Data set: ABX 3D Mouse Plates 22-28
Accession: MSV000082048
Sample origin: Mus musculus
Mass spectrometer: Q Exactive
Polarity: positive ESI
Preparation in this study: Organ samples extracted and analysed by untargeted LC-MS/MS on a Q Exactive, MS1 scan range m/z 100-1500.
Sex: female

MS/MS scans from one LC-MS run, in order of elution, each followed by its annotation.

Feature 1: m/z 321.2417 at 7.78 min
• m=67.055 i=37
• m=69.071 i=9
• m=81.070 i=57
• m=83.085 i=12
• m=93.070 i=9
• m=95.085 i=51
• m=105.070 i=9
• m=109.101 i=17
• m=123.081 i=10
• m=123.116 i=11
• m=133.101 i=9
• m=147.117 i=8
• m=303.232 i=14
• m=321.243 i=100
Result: The ion is C20H33O3+.
Peak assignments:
m/z 321.243 C20H33O3+ (precursor)
m/z 303.232 C20H31O2+ (H2O lost)
m/z 147.117 C11H15+
m/z 133.101 C10H13+
m/z 123.116 C9H15+
m/z 123.081 C8H11O+
m/z 109.101 C8H13+
m/z 105.070 C8H9+
m/z 95.085 C7H11+
m/z 93.070 C7H9+
m/z 83.085 C6H11+
m/z 81.070 C6H9+
m/z 69.071 C5H9+
m/z 67.055 C5H7+

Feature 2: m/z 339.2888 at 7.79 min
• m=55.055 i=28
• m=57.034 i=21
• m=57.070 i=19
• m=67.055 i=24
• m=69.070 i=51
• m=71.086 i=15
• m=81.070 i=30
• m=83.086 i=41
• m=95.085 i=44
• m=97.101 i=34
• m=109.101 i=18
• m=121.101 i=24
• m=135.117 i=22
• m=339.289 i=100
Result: The ion is C21H39O3+. Class: Glycerolipids. Possibly formed in the source.
Peak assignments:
m/z 339.289 C21H39O3+ (precursor)
m/z 135.117 C10H15+
m/z 121.101 C9H13+
m/z 109.101 C8H13+
m/z 97.101 C7H13+
m/z 95.085 C7H11+
m/z 83.086 C6H11+
m/z 81.070 C6H9+
m/z 71.086 C5H11+
m/z 69.070 C5H9+
m/z 67.055 C5H7+
m/z 57.070 C4H9+
m/z 57.034 C3H5O+
m/z 55.055 C4H7+

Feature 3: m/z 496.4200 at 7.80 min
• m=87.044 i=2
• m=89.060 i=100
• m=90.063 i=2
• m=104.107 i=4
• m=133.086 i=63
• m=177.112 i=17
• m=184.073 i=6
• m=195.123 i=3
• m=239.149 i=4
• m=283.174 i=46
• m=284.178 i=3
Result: Likely formula C26H54O7 ([M+NH4]+, ion C26H58NO7+). Class: Organooxygen compounds.
Peak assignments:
m/z 283.174 C12H27O7+
Ranked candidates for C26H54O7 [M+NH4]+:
3,6,9,12,15,18-Hexaoxadotriacontan-1-ol, CCCCCCCCCCCCCCOCCOCCOCCOCCOCCOCCO, p=0.30
CCCCCCCCCCCCC(C)OCCOCCOCCOCCOCCOCCO (in silico), p=0.07
something else, p=0.63

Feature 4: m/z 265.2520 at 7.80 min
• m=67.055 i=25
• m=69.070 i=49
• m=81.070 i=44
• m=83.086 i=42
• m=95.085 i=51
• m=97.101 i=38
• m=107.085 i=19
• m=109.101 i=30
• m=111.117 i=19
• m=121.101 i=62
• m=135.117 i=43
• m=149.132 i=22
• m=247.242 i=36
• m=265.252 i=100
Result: The ion is C18H33O+. Class: Fatty Acyls.
Peak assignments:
m/z 265.252 C18H33O+ (precursor)
m/z 247.242 C18H31+ (H2O lost)
m/z 149.132 C11H17+
m/z 135.117 C10H15+
m/z 121.101 C9H13+
m/z 111.117 C8H15+
m/z 109.101 C8H13+
m/z 107.085 C8H11+
m/z 97.101 C7H13+
m/z 95.085 C7H11+
m/z 83.086 C6H11+
m/z 81.070 C6H9+
m/z 69.070 C5H9+
m/z 67.055 C5H7+

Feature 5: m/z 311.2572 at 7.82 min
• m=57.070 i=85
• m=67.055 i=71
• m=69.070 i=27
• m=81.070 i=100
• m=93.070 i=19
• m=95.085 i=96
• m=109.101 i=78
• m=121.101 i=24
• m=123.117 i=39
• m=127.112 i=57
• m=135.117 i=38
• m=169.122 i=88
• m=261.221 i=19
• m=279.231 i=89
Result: The ion is C19H35O3+. Class: Fatty Acyls.
Peak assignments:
m/z 279.231 C18H31O2+ (CH4O lost)
m/z 261.221 C18H29O+ (CH6O2 lost)
m/z 169.122 C10H17O2+
m/z 135.117 C10H15+
m/z 127.112 C8H15O+
m/z 123.117 C9H15+
m/z 121.101 C9H13+
m/z 109.101 C8H13+
m/z 95.085 C7H11+
m/z 93.070 C7H9+
m/z 81.070 C6H9+
m/z 69.070 C5H9+
m/z 67.055 C5H7+
m/z 57.070 C4H9+
